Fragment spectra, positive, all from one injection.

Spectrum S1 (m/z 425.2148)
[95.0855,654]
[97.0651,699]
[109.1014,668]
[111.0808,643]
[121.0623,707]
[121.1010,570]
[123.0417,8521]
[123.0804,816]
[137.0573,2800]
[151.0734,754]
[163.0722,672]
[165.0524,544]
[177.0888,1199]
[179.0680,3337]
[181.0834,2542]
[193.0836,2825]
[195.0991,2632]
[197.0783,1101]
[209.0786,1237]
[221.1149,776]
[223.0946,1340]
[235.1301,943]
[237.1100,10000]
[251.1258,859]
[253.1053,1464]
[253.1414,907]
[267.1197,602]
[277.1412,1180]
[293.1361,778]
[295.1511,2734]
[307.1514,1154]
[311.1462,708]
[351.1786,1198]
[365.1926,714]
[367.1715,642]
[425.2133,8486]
C20H34NaO8+; most likely C20H34O8 as [M+Na]+. No structure assigned. RT 11.2 min.
Fragment ions: m/z 95.0855 C7H11+; m/z 97.0651 C6H9O+; m/z 109.1014 C8H13+; m/z 111.0808 C7H11O+; m/z 121.0623 C6H10NaO+; m/z 121.1010 C9H13+; m/z 137.0573 C6H10NaO2+; m/z 151.0734 C7H12NaO2+; m/z 163.0722 C8H12NaO2+; m/z 165.0524 C7H10NaO3+; m/z 177.0888 C9H14NaO2+; m/z 179.0680 C8H12NaO3+; m/z 181.0834 C8H14NaO3+; m/z 193.0836 C9H14NaO3+; m/z 195.0991 C9H16NaO3+; m/z 197.0783 C8H14NaO4+; m/z 209.0786 C9H14NaO4+; m/z 221.1149 C11H18NaO3+; m/z 223.0946 C10H16NaO4+; m/z 235.1301 C12H20NaO3+; m/z 237.1100 C11H18NaO4+; m/z 251.1258 C12H20NaO4+; m/z 253.1053 C11H18NaO5+; m/z 253.1414 C12H22NaO4+; m/z 267.1197 C12H20NaO5+; m/z 277.1412 C14H22NaO4+; m/z 293.1361 C14H22NaO5+; m/z 295.1511 C14H24NaO5+; m/z 307.1514 C15H24NaO5+; m/z 311.1462 C14H24NaO6+; m/z 351.1786 C17H28NaO6+; m/z 365.1926 C18H30NaO6+; m/z 425.2133 C20H34NaO8+ (precursor)

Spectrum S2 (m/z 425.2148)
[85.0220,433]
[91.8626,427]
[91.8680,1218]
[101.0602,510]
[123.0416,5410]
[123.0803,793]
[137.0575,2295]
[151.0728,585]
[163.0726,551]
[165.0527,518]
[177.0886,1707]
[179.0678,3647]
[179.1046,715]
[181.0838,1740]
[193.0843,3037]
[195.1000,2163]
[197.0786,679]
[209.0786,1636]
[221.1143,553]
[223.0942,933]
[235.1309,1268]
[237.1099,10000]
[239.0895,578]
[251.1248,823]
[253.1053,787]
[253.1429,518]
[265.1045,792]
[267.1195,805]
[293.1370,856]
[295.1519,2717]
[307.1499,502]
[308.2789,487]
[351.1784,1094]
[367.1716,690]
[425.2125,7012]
C20H34NaO8+; most likely C20H34O8 as [M+Na]+. No structure assigned. RT 11.3 min.
Fragment ions: m/z 101.0602 C5H9O2+; m/z 137.0575 C6H10NaO2+; m/z 151.0728 C7H12NaO2+; m/z 163.0726 C8H12NaO2+; m/z 165.0527 C7H10NaO3+; m/z 177.0886 C9H14NaO2+; m/z 179.0678 C8H12NaO3+; m/z 179.1046 C9H16NaO2+; m/z 181.0838 C8H14NaO3+; m/z 193.0843 C9H14NaO3+; m/z 195.1000 C9H16NaO3+; m/z 197.0786 C8H14NaO4+; m/z 209.0786 C9H14NaO4+; m/z 221.1143 C11H18NaO3+; m/z 223.0942 C10H16NaO4+; m/z 235.1309 C12H20NaO3+; m/z 237.1099 C11H18NaO4+; m/z 239.0895 C10H16NaO5+; m/z 251.1248 C12H20NaO4+; m/z 253.1053 C11H18NaO5+; m/z 253.1429 C14H21O4+; m/z 265.1045 C12H18NaO5+; m/z 293.1370 C14H22NaO5+; m/z 295.1519 C14H24NaO5+; m/z 351.1784 C17H28NaO6+; m/z 425.2125 C20H34NaO8+ (precursor)

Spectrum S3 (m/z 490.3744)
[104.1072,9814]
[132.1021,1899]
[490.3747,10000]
The ion is C26H52NO7+. RT 10.4 min.
Fragment ions: m/z 104.1072 C5H14NO+; m/z 132.1021 C6H14NO2+; m/z 490.3747 C26H52NO7+ (precursor)

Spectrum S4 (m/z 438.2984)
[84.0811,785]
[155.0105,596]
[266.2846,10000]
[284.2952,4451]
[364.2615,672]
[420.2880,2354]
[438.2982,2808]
C21H44NO6P, seen as [M+H]+: LPE O-16:1. Class: ether lysophosphatidylethanolamine. RT 10.4 min.
Fragment ions: m/z 84.0811 C5H10N+; m/z 155.0105 C3H8O5P+; m/z 266.2846 C18H36N+; m/z 284.2952 C18H38NO+; m/z 364.2615 C18H39NO4P+; m/z 420.2880 C21H43NO5P+; m/z 438.2982 C21H45NO6P+ (precursor)

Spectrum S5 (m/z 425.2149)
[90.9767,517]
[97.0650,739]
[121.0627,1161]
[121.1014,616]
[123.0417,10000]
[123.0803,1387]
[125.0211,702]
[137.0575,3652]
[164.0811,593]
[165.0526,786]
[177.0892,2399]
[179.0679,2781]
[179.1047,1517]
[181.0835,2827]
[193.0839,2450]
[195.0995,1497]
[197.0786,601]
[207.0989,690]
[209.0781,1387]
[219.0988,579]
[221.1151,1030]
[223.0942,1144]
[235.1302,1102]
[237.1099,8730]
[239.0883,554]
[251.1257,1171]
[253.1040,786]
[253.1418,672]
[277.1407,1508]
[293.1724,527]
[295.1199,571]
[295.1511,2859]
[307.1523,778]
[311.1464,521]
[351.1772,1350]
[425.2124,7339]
C20H34NaO8+; most likely C20H34O8 as [M+Na]+. No structure assigned. RT 9.9 min.
Fragment ions: m/z 97.0650 C6H9O+; m/z 121.0627 C6H10NaO+; m/z 121.1014 C9H13+; m/z 125.0211 C4H6NaO3+; m/z 137.0575 C6H10NaO2+; m/z 165.0526 C7H10NaO3+; m/z 177.0892 C9H14NaO2+; m/z 179.0679 C8H12NaO3+; m/z 179.1047 C9H16NaO2+; m/z 181.0835 C8H14NaO3+; m/z 193.0839 C9H14NaO3+; m/z 195.0995 C9H16NaO3+; m/z 197.0786 C8H14NaO4+; m/z 207.0989 C10H16NaO3+; m/z 209.0781 C9H14NaO4+; m/z 219.0988 C11H16NaO3+; m/z 221.1151 C11H18NaO3+; m/z 223.0942 C10H16NaO4+; m/z 235.1302 C12H20NaO3+; m/z 237.1099 C11H18NaO4+; m/z 239.0883 C10H16NaO5+; m/z 251.1257 C12H20NaO4+; m/z 253.1040 C11H18NaO5+; m/z 253.1418 C12H22NaO4+; m/z 277.1407 C14H22NaO4+; m/z 293.1724 C15H26NaO4+; m/z 295.1511 C14H24NaO5+; m/z 307.1523 C15H24NaO5+; m/z 311.1464 C14H24NaO6+; m/z 351.1772 C17H28NaO6+; m/z 425.2124 C20H34NaO8+ (precursor)

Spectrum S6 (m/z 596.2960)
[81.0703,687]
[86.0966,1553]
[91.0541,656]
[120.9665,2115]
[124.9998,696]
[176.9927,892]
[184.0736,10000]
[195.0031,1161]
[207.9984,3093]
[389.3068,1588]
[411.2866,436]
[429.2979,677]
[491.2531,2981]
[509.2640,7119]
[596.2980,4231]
The ion is C28H48NNaO9P+. Class: Glycerophospholipids. RT 10.5 min.
Fragment ions: m/z 81.0703 C6H9+; m/z 86.0966 C5H12N+; m/z 91.0541 C7H7+; m/z 176.9927 C3H7NaO5P+; m/z 195.0031 C3H9NaO6P+; m/z 207.9984 C3H8NNaO6P+; m/z 491.2531 C25H41NaO6P+; m/z 509.2640 C25H43NaO7P+; m/z 596.2980 C28H48NNaO9P+ (precursor)

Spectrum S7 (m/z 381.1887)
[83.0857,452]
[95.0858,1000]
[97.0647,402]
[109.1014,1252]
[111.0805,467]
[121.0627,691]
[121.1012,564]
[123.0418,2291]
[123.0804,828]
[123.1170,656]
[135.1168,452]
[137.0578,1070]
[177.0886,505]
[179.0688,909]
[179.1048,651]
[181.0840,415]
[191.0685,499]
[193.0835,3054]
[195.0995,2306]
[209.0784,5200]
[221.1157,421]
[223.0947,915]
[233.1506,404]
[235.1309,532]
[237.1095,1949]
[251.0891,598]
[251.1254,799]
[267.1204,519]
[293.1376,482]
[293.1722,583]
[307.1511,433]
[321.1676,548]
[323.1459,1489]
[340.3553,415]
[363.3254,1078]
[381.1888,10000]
C18H30NaO7+; most likely C18H30O7 as [M+Na]+. No structure assigned. RT 11.2 min.
Fragment ions: m/z 83.0857 C6H11+; m/z 95.0858 C7H11+; m/z 97.0647 C6H9O+; m/z 109.1014 C8H13+; m/z 111.0805 C7H11O+; m/z 121.0627 C6H10NaO+; m/z 121.1012 C9H13+; m/z 123.1170 C9H15+; m/z 135.1168 C10H15+; m/z 137.0578 C6H10NaO2+; m/z 177.0886 C9H14NaO2+; m/z 179.0688 C8H12NaO3+; m/z 179.1048 C9H16NaO2+; m/z 181.0840 C8H14NaO3+; m/z 191.0685 C9H12NaO3+; m/z 193.0835 C9H14NaO3+; m/z 195.0995 C9H16NaO3+; m/z 209.0784 C9H14NaO4+; m/z 221.1157 C11H18NaO3+; m/z 223.0947 C10H16NaO4+; m/z 233.1506 C13H22NaO2+; m/z 235.1309 C12H20NaO3+; m/z 237.1095 C11H18NaO4+; m/z 251.0891 C11H16NaO5+; m/z 251.1254 C12H20NaO4+; m/z 267.1204 C12H20NaO5+; m/z 293.1376 C16H21O5+; m/z 293.1722 C15H26NaO4+; m/z 307.1511 C15H24NaO5+; m/z 321.1676 C16H26NaO5+; m/z 323.1459 C15H24NaO6+; m/z 381.1888 C18H30NaO7+ (precursor)

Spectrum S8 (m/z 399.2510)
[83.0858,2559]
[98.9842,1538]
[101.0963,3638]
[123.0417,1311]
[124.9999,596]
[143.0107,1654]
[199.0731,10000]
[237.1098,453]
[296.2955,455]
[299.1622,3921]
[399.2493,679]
Formula C18H39O7P, ion [M+H]+. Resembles Tri(butoxyethyl)phosphate (CCCCOCCOP(=O)(OCCOCCCC)OCCOCCCC) but not peak for peak; possibly an isomer. Belongs to Organic phosphoric acids and derivatives. RT 10.5 min.
Fragment ions: m/z 83.0858 C6H11+; m/z 98.9842 H4O4P+; m/z 101.0963 C6H13O+; m/z 124.9999 C2H6O4P+; m/z 143.0107 C2H8O5P+; m/z 199.0731 C6H16O5P+; m/z 299.1622 C12H28O6P+; m/z 399.2493 C18H40O7P+ (precursor)

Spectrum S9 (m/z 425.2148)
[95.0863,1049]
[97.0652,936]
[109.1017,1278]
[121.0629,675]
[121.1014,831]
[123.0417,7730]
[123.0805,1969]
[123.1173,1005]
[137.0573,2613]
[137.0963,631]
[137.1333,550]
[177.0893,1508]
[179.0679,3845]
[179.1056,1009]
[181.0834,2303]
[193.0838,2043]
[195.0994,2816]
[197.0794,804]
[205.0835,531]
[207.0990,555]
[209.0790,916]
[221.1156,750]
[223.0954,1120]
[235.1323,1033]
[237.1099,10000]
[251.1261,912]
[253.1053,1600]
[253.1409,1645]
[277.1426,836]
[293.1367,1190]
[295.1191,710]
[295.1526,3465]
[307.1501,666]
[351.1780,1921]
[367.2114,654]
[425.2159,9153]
C20H34NaO8+; most likely C20H34O8 as [M+Na]+. No structure assigned. RT 11.1 min.
Fragment ions: m/z 95.0863 C7H11+; m/z 97.0652 C6H9O+; m/z 109.1017 C8H13+; m/z 121.0629 C6H10NaO+; m/z 121.1014 C9H13+; m/z 123.1173 C9H15+; m/z 137.0573 C6H10NaO2+; m/z 137.0963 C9H13O+; m/z 137.1333 C10H17+; m/z 177.0893 C9H14NaO2+; m/z 179.0679 C8H12NaO3+; m/z 181.0834 C8H14NaO3+; m/z 193.0838 C9H14NaO3+; m/z 195.0994 C9H16NaO3+; m/z 197.0794 C8H14NaO4+; m/z 205.0835 C10H14NaO3+; m/z 207.0990 C10H16NaO3+; m/z 209.0790 C9H14NaO4+; m/z 221.1156 C11H18NaO3+; m/z 235.1323 C14H19O3+; m/z 237.1099 C11H18NaO4+; m/z 251.1261 C12H20NaO4+; m/z 253.1053 C11H18NaO5+; m/z 253.1409 C12H22NaO4+; m/z 293.1367 C14H22NaO5+; m/z 295.1526 C14H24NaO5+; m/z 351.1780 C17H28NaO6+; m/z 367.2114 C20H31O6+; m/z 425.2159 C20H34NaO8+ (precursor)

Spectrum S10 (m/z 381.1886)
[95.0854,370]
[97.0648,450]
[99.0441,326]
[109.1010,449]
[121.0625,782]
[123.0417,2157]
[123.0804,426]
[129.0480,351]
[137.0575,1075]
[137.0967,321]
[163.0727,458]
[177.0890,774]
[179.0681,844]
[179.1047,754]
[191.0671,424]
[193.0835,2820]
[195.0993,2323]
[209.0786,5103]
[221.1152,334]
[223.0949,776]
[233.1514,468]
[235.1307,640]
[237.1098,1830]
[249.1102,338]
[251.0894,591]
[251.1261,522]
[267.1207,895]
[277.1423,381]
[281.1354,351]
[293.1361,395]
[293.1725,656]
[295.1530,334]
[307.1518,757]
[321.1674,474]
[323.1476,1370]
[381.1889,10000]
C18H30NaO7+; most likely C18H30O7 as [M+Na]+. No structure assigned. RT 11.5 min.
Fragment ions: m/z 95.0854 C7H11+; m/z 97.0648 C6H9O+; m/z 99.0441 C5H7O2+; m/z 109.1010 C8H13+; m/z 121.0625 C6H10NaO+; m/z 137.0575 C6H10NaO2+; m/z 137.0967 C9H13O+; m/z 163.0727 C8H12NaO2+; m/z 177.0890 C9H14NaO2+; m/z 179.0681 C8H12NaO3+; m/z 179.1047 C9H16NaO2+; m/z 191.0671 C9H12NaO3+; m/z 193.0835 C9H14NaO3+; m/z 195.0993 C9H16NaO3+; m/z 209.0786 C9H14NaO4+; m/z 221.1152 C11H18NaO3+; m/z 223.0949 C10H16NaO4+; m/z 233.1514 C13H22NaO2+; m/z 235.1307 C12H20NaO3+; m/z 237.1098 C11H18NaO4+; m/z 249.1102 C12H18NaO4+; m/z 251.0894 C11H16NaO5+; m/z 251.1261 C12H20NaO4+; m/z 267.1207 C12H20NaO5+; m/z 281.1354 C13H22NaO5+; m/z 293.1361 C14H22NaO5+; m/z 293.1725 C15H26NaO4+; m/z 307.1518 C15H24NaO5+; m/z 321.1674 C16H26NaO5+; m/z 323.1476 C15H24NaO6+; m/z 381.1889 C18H30NaO7+ (precursor)

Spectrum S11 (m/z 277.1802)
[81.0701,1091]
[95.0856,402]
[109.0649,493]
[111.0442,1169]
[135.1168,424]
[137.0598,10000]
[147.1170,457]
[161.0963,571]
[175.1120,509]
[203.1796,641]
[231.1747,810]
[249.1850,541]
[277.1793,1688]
The ion is C17H25O3+. RT 10.6 min.
Fragment ions: m/z 81.0701 C6H9+; m/z 95.0856 C7H11+; m/z 109.0649 C7H9O+; m/z 111.0442 C6H7O2+; m/z 135.1168 C10H15+; m/z 137.0598 C8H9O2+; m/z 147.1170 C11H15+; m/z 161.0963 C11H13O+; m/z 175.1120 C12H15O+; m/z 203.1796 C15H23+; m/z 231.1747 C16H23O+; m/z 249.1850 C16H25O2+; m/z 277.1793 C17H25O3+ (precursor)

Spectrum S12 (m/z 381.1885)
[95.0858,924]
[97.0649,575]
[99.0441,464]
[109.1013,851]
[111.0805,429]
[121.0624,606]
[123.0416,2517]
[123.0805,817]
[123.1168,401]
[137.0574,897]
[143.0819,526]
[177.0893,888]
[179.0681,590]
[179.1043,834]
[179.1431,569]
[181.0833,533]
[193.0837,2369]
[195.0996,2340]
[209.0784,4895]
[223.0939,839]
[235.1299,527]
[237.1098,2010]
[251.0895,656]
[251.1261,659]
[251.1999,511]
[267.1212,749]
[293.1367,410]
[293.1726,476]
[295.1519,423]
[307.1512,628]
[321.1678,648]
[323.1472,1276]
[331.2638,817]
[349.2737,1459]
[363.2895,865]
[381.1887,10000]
C18H30NaO7+; most likely C18H30O7 as [M+Na]+. No structure assigned. RT 11.0 min.
Fragment ions: m/z 95.0858 C7H11+; m/z 97.0649 C6H9O+; m/z 99.0441 C5H7O2+; m/z 109.1013 C8H13+; m/z 111.0805 C7H11O+; m/z 121.0624 C6H10NaO+; m/z 123.1168 C9H15+; m/z 137.0574 C6H10NaO2+; m/z 177.0893 C9H14NaO2+; m/z 179.0681 C8H12NaO3+; m/z 179.1043 C9H16NaO2+; m/z 179.1431 C12H19O+; m/z 181.0833 C8H14NaO3+; m/z 193.0837 C9H14NaO3+; m/z 195.0996 C9H16NaO3+; m/z 209.0784 C9H14NaO4+; m/z 223.0939 C10H16NaO4+; m/z 235.1299 C12H20NaO3+; m/z 237.1098 C11H18NaO4+; m/z 251.0895 C11H16NaO5+; m/z 251.1261 C12H20NaO4+; m/z 251.1999 C16H27O2+; m/z 267.1212 C12H20NaO5+; m/z 293.1367 C14H22NaO5+; m/z 293.1726 C15H26NaO4+; m/z 295.1519 C14H24NaO5+; m/z 307.1512 C15H24NaO5+; m/z 321.1678 C16H26NaO5+; m/z 323.1472 C15H24NaO6+; m/z 381.1887 C18H30NaO7+ (precursor)

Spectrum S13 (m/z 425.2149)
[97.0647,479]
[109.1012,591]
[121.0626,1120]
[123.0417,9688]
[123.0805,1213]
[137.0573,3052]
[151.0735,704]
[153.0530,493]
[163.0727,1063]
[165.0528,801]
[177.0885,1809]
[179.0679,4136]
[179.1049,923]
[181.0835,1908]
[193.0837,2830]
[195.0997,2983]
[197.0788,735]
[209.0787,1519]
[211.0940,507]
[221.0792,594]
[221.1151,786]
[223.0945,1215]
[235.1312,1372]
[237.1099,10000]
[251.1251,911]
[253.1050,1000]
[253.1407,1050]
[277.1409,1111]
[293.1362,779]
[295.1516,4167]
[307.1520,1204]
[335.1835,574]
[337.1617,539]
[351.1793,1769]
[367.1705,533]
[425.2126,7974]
C20H34NaO8+; most likely C20H34O8 as [M+Na]+. No structure assigned. RT 11.5 min.
Fragment ions: m/z 97.0647 C6H9O+; m/z 109.1012 C8H13+; m/z 121.0626 C6H10NaO+; m/z 137.0573 C6H10NaO2+; m/z 151.0735 C7H12NaO2+; m/z 153.0530 C6H10NaO3+; m/z 163.0727 C8H12NaO2+; m/z 165.0528 C7H10NaO3+; m/z 177.0885 C9H14NaO2+; m/z 179.0679 C8H12NaO3+; m/z 179.1049 C9H16NaO2+; m/z 181.0835 C8H14NaO3+; m/z 193.0837 C9H14NaO3+; m/z 195.0997 C9H16NaO3+; m/z 197.0788 C8H14NaO4+; m/z 209.0787 C9H14NaO4+; m/z 211.0940 C9H16NaO4+; m/z 221.0792 C10H14NaO4+; m/z 221.1151 C11H18NaO3+; m/z 223.0945 C10H16NaO4+; m/z 235.1312 C12H20NaO3+; m/z 237.1099 C11H18NaO4+; m/z 251.1251 C12H20NaO4+; m/z 253.1050 C11H18NaO5+; m/z 253.1407 C12H22NaO4+; m/z 277.1409 C14H22NaO4+; m/z 293.1362 C14H22NaO5+; m/z 295.1516 C14H24NaO5+; m/z 307.1520 C15H24NaO5+; m/z 335.1835 C17H28NaO5+; m/z 337.1617 C16H26NaO6+; m/z 425.2126 C20H34NaO8+ (precursor)

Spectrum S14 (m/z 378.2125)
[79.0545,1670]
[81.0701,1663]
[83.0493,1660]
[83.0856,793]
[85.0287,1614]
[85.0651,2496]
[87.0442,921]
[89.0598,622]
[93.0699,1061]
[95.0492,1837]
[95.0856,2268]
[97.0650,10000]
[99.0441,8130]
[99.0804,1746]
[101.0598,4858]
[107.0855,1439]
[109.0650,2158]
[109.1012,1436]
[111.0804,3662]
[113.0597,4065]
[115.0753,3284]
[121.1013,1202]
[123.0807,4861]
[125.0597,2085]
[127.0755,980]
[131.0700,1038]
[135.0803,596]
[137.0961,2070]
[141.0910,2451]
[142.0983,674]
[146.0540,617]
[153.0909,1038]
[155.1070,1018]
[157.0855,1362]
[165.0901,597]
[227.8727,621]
The ion is C17H32NO8+. RT 11.3 min.
Candidates for C17H28O8 [M+NH4]+, with the chance of each: C(OCC(COCC1CO1)(COCC1CO1)COCC1CO1)C1CO1, p=25%; something else, p=75%
Fragment ions: m/z 79.0545 C6H7+; m/z 81.0701 C6H9+; m/z 83.0493 C5H7O+; m/z 83.0856 C6H11+; m/z 85.0287 C4H5O2+; m/z 85.0651 C5H9O+; m/z 87.0442 C4H7O2+; m/z 89.0598 C4H9O2+; m/z 93.0699 C7H9+; m/z 95.0492 C6H7O+; m/z 95.0856 C7H11+; m/z 97.0650 C6H9O+; m/z 99.0441 C5H7O2+; m/z 99.0804 C6H11O+; m/z 101.0598 C5H9O2+; m/z 107.0855 C8H11+; m/z 109.0650 C7H9O+; m/z 109.1012 C8H13+; m/z 111.0804 C7H11O+; m/z 113.0597 C6H9O2+; m/z 115.0753 C6H11O2+; m/z 121.1013 C9H13+; m/z 125.0597 C7H9O2+; m/z 127.0755 C7H11O2+; m/z 131.0700 C6H11O3+; m/z 135.0803 C9H11O+; m/z 137.0961 C9H13O+; m/z 141.0910 C8H13O2+; m/z 153.0909 C9H13O2+; m/z 155.1070 C9H15O2+; m/z 157.0855 C8H13O3+; m/z 165.0901 C10H13O2+

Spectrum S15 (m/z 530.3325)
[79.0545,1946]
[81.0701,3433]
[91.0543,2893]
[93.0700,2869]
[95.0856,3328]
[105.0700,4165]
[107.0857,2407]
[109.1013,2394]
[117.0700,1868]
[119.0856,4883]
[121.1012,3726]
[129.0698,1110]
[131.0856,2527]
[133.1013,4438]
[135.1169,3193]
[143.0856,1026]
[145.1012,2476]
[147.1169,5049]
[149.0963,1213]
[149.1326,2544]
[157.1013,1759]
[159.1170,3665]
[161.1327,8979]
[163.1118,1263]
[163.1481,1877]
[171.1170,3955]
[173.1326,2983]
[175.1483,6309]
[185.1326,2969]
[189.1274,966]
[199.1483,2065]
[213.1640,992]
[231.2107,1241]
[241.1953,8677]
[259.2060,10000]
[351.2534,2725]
C27H48NO9+; most likely C27H44O9 as [M+NH4]+. No structure assigned. RT 9.9 min.
Fragment ions: m/z 79.0545 C6H7+; m/z 81.0701 C6H9+; m/z 91.0543 C7H7+; m/z 93.0700 C7H9+; m/z 95.0856 C7H11+; m/z 105.0700 C8H9+; m/z 107.0857 C8H11+; m/z 109.1013 C8H13+; m/z 117.0700 C9H9+; m/z 119.0856 C9H11+; m/z 121.1012 C9H13+; m/z 129.0698 C10H9+; m/z 131.0856 C10H11+; m/z 133.1013 C10H13+; m/z 135.1169 C10H15+; m/z 143.0856 C11H11+; m/z 145.1012 C11H13+; m/z 147.1169 C11H15+; m/z 149.0963 C10H13O+; m/z 149.1326 C11H17+; m/z 157.1013 C12H13+; m/z 159.1170 C12H15+; m/z 161.1327 C12H17+; m/z 163.1118 C11H15O+; m/z 163.1481 C12H19+; m/z 171.1170 C13H15+; m/z 173.1326 C13H17+; m/z 175.1483 C13H19+; m/z 185.1326 C14H17+; m/z 189.1274 C13H17O+; m/z 199.1483 C15H19+; m/z 213.1640 C16H21+; m/z 231.2107 C17H27+; m/z 241.1953 C18H25+; m/z 259.2060 C18H27O+; m/z 351.2534 C21H35O4+

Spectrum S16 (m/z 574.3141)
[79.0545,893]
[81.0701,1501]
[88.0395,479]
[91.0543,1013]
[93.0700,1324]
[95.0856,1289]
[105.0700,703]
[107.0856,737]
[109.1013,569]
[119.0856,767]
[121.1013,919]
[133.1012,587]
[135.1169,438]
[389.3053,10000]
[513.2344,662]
The ion is C28H49NO9P+. RT 10.3 min.
Fragment ions: m/z 79.0545 C6H7+; m/z 81.0701 C6H9+; m/z 88.0395 C3H6NO2+; m/z 91.0543 C7H7+; m/z 93.0700 C7H9+; m/z 95.0856 C7H11+; m/z 105.0700 C8H9+; m/z 107.0856 C8H11+; m/z 109.1013 C8H13+; m/z 119.0856 C9H11+; m/z 121.1013 C9H13+; m/z 133.1012 C10H13+; m/z 135.1169 C10H15+; m/z 389.3053 C25H41O3+

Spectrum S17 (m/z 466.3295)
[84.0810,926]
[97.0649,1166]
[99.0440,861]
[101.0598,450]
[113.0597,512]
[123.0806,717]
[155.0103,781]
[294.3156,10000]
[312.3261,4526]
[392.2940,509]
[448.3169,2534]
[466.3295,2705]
C23H49NO6P+; most likely C23H48NO6P as [M+H]+. No structure assigned. Class: Glycerophospholipids. RT 11.0 min.
Fragment ions: m/z 84.0810 C5H10N+; m/z 97.0649 C6H9O+; m/z 99.0440 C5H7O2+; m/z 101.0598 C5H9O2+; m/z 113.0597 C6H9O2+; m/z 155.0103 C3H8O5P+; m/z 294.3156 C20H40N+; m/z 312.3261 C20H42NO+; m/z 466.3295 C23H49NO6P+ (precursor)

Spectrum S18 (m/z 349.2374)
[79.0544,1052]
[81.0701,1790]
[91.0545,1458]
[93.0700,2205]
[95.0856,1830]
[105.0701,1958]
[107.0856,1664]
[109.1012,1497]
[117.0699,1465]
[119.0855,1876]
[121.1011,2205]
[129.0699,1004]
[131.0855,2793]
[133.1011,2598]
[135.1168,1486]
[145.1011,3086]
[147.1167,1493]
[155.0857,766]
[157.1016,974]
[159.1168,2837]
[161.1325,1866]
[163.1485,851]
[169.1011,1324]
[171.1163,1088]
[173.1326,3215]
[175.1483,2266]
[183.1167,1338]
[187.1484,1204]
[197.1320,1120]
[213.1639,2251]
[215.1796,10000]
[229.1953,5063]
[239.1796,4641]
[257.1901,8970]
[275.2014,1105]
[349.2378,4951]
The ion is C21H33O4+. RT 9.8 min.
Fragment ions: m/z 79.0544 C6H7+; m/z 81.0701 C6H9+; m/z 91.0545 C7H7+; m/z 93.0700 C7H9+; m/z 95.0856 C7H11+; m/z 105.0701 C8H9+; m/z 107.0856 C8H11+; m/z 109.1012 C8H13+; m/z 117.0699 C9H9+; m/z 119.0855 C9H11+; m/z 121.1011 C9H13+; m/z 129.0699 C10H9+; m/z 131.0855 C10H11+; m/z 133.1011 C10H13+; m/z 135.1168 C10H15+; m/z 145.1011 C11H13+; m/z 147.1167 C11H15+; m/z 155.0857 C12H11+; m/z 157.1016 C12H13+; m/z 159.1168 C12H15+; m/z 161.1325 C12H17+; m/z 163.1485 C12H19+; m/z 169.1011 C13H13+; m/z 171.1163 C13H15+; m/z 173.1326 C13H17+; m/z 175.1483 C13H19+; m/z 183.1167 C14H15+; m/z 187.1484 C14H19+; m/z 213.1639 C16H21+; m/z 215.1796 C16H23+; m/z 229.1953 C17H25+; m/z 239.1796 C18H23+; m/z 257.1901 C18H25O+; m/z 275.2014 C18H27O2+; m/z 349.2378 C21H33O4+ (precursor)

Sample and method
Study organism: Coral
MS platform: Q Exactive
Study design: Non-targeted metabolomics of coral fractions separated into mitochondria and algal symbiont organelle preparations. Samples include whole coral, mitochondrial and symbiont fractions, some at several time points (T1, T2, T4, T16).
Material: whole coral
Data set: Coral Organelles
Keywords: Coral, non-targted metabolomics
MassIVE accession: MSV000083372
